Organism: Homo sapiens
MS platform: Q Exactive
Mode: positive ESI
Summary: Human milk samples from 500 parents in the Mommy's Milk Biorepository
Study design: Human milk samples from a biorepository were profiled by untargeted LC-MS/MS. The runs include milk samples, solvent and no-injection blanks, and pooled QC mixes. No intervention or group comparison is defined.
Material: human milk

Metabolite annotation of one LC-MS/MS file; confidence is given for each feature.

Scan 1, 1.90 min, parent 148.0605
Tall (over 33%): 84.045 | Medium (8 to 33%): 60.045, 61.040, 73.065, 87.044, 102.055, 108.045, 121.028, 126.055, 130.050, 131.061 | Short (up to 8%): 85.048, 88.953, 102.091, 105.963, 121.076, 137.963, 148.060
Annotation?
Likely formula C5H9NO4 ([M+H]+, ion C5H10NO4+). (p = 0.91).
Candidates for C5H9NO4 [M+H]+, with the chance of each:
  glutamic acid, NC(CCC(=O)O)C(=O)O (0.33)
  4-Hydroxyglutamate semialdehyde, NC(CC(O)C=O)C(=O)O (0.12)
  other (0.55)
Assigned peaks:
  148.060: precursor
  130.050: C5H8NO3+ loss of H2O
  102.055: C4H8NO2+ loss of CH2O2
  87.044: C4H7O2+ loss of CH3NO2
  84.045: C4H6NO+ loss of CH2O2 + H2O
  73.065: C4H9O+ loss of CHNO3
  60.045: C2H6NO+ loss of C3H4O3

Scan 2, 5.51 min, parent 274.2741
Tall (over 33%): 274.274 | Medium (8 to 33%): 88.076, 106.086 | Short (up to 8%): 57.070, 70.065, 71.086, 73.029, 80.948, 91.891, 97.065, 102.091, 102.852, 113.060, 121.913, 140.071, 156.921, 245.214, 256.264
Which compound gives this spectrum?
Tentative: Lauryldiethanolamine (C16H35NO2, [M+H]+), CCCCCCCCCCCCN(CCO)CCO, or a close isomer. The spectrum does not place double bonds or branches.
Assigned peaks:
  274.274: precursor
  256.264: C16H34NO+ loss of H2O
  106.086: C4H12NO2+
  102.091: C5H12NO+
  88.076: C4H10NO+
  71.086: C5H11+
  70.065: C4H8N+
  57.070: C4H9+

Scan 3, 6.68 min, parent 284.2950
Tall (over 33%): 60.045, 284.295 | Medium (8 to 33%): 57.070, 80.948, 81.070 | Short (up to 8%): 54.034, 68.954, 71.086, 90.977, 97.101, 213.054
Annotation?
Likely formula C18H37NO ([M+H]+, ion C18H38NO+). (p = 0.94).
Candidates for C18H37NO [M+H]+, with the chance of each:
  N-hexadecylacetamide, CCCCCCCCCCCCCCCCNC(C)=O (0.40)
  other (0.60)
Assigned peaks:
  284.295: precursor
  97.101: C7H13+
  81.070: C6H9+
  71.086: C5H11+
  60.045: C2H6NO+
  57.070: C4H9+
  54.034: C3H4N+

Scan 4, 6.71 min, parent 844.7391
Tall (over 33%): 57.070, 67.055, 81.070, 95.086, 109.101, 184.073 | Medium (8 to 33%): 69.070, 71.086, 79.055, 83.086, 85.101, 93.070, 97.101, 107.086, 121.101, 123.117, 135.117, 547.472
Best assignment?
Level 4: C53H94O6 | [M+NH4]+.
Assigned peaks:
  547.472: C35H63O4+
  184.073: C9H12O4+•
  135.117: C10H15+
  123.117: C9H15+
  121.101: C9H13+
  109.101: C8H13+
  107.086: C8H11+
  97.101: C7H13+
  95.086: C7H11+
  93.070: C7H9+
  85.101: C6H13+
  83.086: C6H11+
  81.070: C6H9+
  79.055: C6H7+
  71.086: C5H11+
  69.070: C5H9+
  67.055: C5H7+
  57.070: C4H9+

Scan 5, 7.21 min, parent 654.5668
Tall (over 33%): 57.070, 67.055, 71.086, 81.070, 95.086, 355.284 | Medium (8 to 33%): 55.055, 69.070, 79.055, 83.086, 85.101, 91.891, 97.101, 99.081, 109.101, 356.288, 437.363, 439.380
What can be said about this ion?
[M+NH4]+ of TG 36:1, C39H72O6 (rule-based lipid annotation).
Assigned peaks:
  439.380: C27H51O4+
  437.363: C27H49O4+
  355.284: C21H39O4+
  109.101: C8H13+
  99.081: C6H11O+
  97.101: C7H13+
  95.086: C7H11+
  85.101: C6H13+
  83.086: C6H11+
  81.070: C6H9+
  79.055: C6H7+
  71.086: C5H11+
  69.070: C5H9+
  67.055: C5H7+
  57.070: C4H9+
  55.055: C4H7+

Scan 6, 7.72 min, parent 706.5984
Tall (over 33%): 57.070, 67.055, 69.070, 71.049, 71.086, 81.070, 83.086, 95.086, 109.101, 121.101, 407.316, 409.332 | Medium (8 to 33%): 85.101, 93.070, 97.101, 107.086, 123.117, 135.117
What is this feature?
Likely formula C43H76O6 ([M+NH4]+, ion C43H80NO6+). (p = 0.92).
Assigned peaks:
  409.332: C25H45O4+
  407.316: C25H43O4+
  135.117: C10H15+
  123.117: C9H15+
  121.101: C9H13+
  109.101: C8H13+
  107.086: C8H11+
  97.101: C7H13+
  95.086: C7H11+
  93.070: C7H9+
  85.101: C6H13+
  83.086: C6H11+
  81.070: C6H9+
  71.086: C5H11+
  71.049: C4H7O+
  69.070: C5H9+
  67.055: C5H7+
  57.070: C4H9+
